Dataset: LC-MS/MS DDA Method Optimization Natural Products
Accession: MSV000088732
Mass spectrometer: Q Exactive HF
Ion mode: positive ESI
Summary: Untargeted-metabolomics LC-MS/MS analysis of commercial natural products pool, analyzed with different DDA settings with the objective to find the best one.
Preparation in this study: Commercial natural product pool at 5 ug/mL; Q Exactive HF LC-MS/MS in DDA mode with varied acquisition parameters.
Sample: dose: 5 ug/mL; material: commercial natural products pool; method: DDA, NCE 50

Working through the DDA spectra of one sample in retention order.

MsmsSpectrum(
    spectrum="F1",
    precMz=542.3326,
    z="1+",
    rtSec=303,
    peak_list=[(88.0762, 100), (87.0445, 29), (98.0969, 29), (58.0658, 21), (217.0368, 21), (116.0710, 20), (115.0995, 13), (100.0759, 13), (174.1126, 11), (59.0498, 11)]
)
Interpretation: Ion C28H48NO9+, likely [M+H]+ of C28H47NO9; structure open.
Fragment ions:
58.0658 C3H8N+
59.0498 C3H7O+
87.0445 C4H7O2+
88.0762 C4H10NO+
98.0969 C6H12N+
100.0759 C5H10NO+
116.0710 C5H10NO2+
174.1126 C8H16NO3+
217.0368 C11H7NO4+•
Candidates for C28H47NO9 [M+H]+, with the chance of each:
CC1CC(C)C(OC2OC(C)C(O)C(N(C)C)C2O)C(C)C(=O)C(C)C(=O)OC(C(C)O)C(C)C=CC1=O (in silico) 6%
CCC1CC(C)C(=O)C=CC=CCC(C)OC(=O)CC(O)C(OC)C1OC1OC(C)C(O)C(N(C)C)C1O (in silico) 4%
other 90%

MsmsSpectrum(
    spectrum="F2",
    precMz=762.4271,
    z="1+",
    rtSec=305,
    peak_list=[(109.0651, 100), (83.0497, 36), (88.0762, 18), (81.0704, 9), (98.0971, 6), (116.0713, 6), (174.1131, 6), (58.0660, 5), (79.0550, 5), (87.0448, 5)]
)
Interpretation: Ion formula C37H64NO15+; adduct and structure open.
Fragment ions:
58.0660 C3H8N+
79.0550 C6H7+
81.0704 C6H9+
83.0497 C5H7O+
87.0448 C4H7O2+
88.0762 C4H10NO+
98.0971 C6H12N+
109.0651 C7H9O+
116.0713 C5H10NO2+
174.1131 C8H16NO3+

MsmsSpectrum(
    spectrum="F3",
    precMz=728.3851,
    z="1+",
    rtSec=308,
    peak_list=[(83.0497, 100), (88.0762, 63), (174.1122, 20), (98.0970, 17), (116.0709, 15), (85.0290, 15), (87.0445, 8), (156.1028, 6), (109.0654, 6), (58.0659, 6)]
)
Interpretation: Ion C36H58NO14+, likely [M+H]+ of C36H57NO14; structure open.
Fragment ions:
58.0659 C3H8N+
83.0497 C5H7O+
85.0290 C4H5O2+
87.0445 C4H7O2+
88.0762 C4H10NO+
98.0970 C6H12N+
109.0654 C7H9O+
116.0709 C5H10NO2+
156.1028 C8H14NO2+
174.1122 C8H16NO3+

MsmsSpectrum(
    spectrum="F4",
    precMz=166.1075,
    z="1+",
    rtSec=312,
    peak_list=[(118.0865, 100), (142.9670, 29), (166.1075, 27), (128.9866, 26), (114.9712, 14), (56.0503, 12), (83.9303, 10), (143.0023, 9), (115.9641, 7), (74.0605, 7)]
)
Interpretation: Ion formula C6H16NO4+; adduct and structure open.
Fragment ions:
56.0503 C3H6N+
74.0605 C3H8NO+
118.0865 C5H12NO2+
166.1075 C6H16NO4+ (precursor)
Candidates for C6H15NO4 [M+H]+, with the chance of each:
2-hydroxy-N,N-bis(2-hydroxyethyl)ethanamine oxide, [O-][N+](CCO)(CCO)CCO 48%
other 52%

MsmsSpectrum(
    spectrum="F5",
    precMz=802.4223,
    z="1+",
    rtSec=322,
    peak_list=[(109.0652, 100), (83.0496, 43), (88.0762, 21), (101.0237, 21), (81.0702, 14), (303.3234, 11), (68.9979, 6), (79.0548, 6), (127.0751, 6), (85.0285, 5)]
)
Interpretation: Ion formula C39H64NO16+; adduct and structure open.
Fragment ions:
68.9979 C3HO2+
79.0548 C6H7+
81.0702 C6H9+
83.0496 C5H7O+
85.0285 C4H5O2+
88.0762 C4H10NO+
101.0237 C4H5O3+
109.0652 C7H9O+
127.0751 C7H11O2+
